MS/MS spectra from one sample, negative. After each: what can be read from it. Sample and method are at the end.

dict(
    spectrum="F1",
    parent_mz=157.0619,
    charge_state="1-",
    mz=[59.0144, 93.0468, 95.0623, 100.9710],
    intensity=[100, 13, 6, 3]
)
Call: The ion is C6H9N2O3-. (p = 0.90). Eluted at 5.7 min. Energy setting: 30.
Ranked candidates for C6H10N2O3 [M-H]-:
  5-hydroxyectoine, CC1=NC(C(=O)O)C(O)CN1, p=0.26
  5-hydroxyiminopiperidine-2-carboxylic acid, O=C(O)C1CCC(=NO)CN1, p=0.09
  2-(3-oxopiperazin-2-yl)acetic acid, O=C(O)CC1NCCNC1=O, p=0.06
  something else, p=0.59
Peak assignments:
  95.0623 C5H7N2- loss of CH2O3
  93.0468 C5H5N2- loss of CH2O2 + H2O
  59.0144 C2H3O2- loss of C4H6N2O

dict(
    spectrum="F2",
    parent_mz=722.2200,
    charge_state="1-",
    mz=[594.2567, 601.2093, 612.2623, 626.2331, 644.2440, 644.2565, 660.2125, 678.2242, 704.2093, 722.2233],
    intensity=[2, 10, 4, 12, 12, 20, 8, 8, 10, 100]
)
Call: Level 4: C32H40ClF3NO12-. Eluted at 4.8 min. Energy setting: 30.
Peak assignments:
  722.2233 C32H40ClF3NO12- precursor
  704.2093 C32H38ClF3NO11- loss of H2O
  678.2242 C31H40ClF3NO10- loss of CO2
  644.2565 C30H40F2NO12- loss of C2ClF
  644.2440 C31H39F3O11-•
  612.2623 C30H40F2NO10-

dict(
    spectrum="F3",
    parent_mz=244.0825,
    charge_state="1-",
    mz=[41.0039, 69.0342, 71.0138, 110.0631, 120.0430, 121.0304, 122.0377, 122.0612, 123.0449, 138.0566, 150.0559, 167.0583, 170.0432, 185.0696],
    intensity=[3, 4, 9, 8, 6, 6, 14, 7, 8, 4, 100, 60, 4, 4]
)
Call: Likely formula C10H15NO6 ([M-H]-, ion C10H14NO6-). (p = 0.97). Eluted at 5.3 min. Energy setting: 30.
Ranked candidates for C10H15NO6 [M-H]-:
  COC1CC2C(=O)NC(CO)(C(=O)O)C2(C)O1, p=0.07
  Mycosporine glycine, COC1=C(NCC(=O)O)CC(O)(CO)CC1=O, p=0.06
  something else, p=0.87
Peak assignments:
  167.0583 C8H9NO3-•
  150.0559 C8H8NO2- loss of C2H6O4
  123.0449 C7H7O2-
  122.0612 C7H8NO-
  122.0377 C7H6O2-•
  121.0304 C7H5O2-
  71.0138 C3H3O2-
  69.0342 C4H5O-

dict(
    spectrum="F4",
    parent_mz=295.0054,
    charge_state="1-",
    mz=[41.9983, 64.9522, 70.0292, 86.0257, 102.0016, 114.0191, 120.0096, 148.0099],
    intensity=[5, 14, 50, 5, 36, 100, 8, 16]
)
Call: Likely formula C8H12N2O6S2 ([M-H]-, ion C8H11N2O6S2-). Likely class: Carboxylic acids and derivatives. (p = 0.99). Eluted at 5.8 min. Energy setting: 30.
Ranked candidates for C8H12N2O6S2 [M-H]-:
  O=CNC(CSSCC(NC=O)C(=O)O)C(=O)O, p=0.48
  O=CNC(CSSCC(C=O)NC(=O)O)C(=O)O, p=0.12
  NC(CSSCC(C(=O)O)N(C=O)C=O)C(=O)O, p=0.06
  something else, p=0.34
Peak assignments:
  148.0099 C7H4N2S-•
  114.0191 C4H4NO3-
  102.0016 C3H4NOS-
  86.0257 C3H4NO2-
  70.0292 C3H4NO-
  64.9522 HS2-
  41.9983 CNO-

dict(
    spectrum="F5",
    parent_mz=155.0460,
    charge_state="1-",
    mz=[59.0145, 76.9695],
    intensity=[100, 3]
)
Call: The ion is C6H7N2O3-. Another ion of the same compound would help confirm this. (p = 0.97). Eluted at 4.8 min. Energy setting: 30.
Peak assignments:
  59.0145 C2H3O2- loss of C4H4N2O

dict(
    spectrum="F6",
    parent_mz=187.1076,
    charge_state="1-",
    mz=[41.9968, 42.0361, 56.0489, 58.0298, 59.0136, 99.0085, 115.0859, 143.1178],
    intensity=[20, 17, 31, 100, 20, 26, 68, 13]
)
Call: Likely formula C8H16N2O3 ([M-H]-, ion C8H15N2O3-). Likely class: Carboxylic acids and derivatives. (p = 0.96). Eluted at 5.7 min. Energy setting: 30.
Ranked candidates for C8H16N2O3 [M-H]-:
  3-(3-acetamidopropylamino)propanoic acid, CC(=O)NCCCNCCC(=O)O, p=0.39
  N-alpha-acetyllysine, CC(=O)NC(CCCCN)C(=O)O, p=0.05
  something else, p=0.56
Peak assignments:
  143.1178 C7H15N2O- loss of CO2
  99.0085 C4H3O3- loss of C4H12N2
  59.0136 C2H3O2-
  58.0298 C2H4NO-
  42.0361 C2H4N-

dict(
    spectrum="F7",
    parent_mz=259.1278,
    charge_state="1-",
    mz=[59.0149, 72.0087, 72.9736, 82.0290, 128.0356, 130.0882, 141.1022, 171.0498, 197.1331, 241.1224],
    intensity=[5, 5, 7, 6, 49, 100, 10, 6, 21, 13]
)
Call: The ion is C11H19N2O5-. Likely class: Carboxylic acids and derivatives. (p = 1.00). Eluted at 5.6 min. Energy setting: 30.
Peak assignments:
  141.1022 C7H13N2O-
  130.0882 C6H12NO2-
  128.0356 C5H6NO3-
  82.0290 C4H4NO-
  72.0087 C2H2NO2-
  59.0149 C2H3O2-

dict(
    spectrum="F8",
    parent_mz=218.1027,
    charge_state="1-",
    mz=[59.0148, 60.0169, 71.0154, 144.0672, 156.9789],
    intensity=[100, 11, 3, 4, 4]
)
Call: The ion is C9H16NO5-. (p = 0.98). Eluted at 4.7 min. Energy setting: 30.
Peak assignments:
  144.0672 C6H10NO3- loss of C3H6O2
  59.0148 C2H3O2-

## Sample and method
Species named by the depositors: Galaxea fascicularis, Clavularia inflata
Mass spectrometer: ABI Sciex 6600 TripleTOF
Treatment: control (27 °C)
Time: 72 h
Method: HILIC, negative mode
Material: whole coral holobiont
Run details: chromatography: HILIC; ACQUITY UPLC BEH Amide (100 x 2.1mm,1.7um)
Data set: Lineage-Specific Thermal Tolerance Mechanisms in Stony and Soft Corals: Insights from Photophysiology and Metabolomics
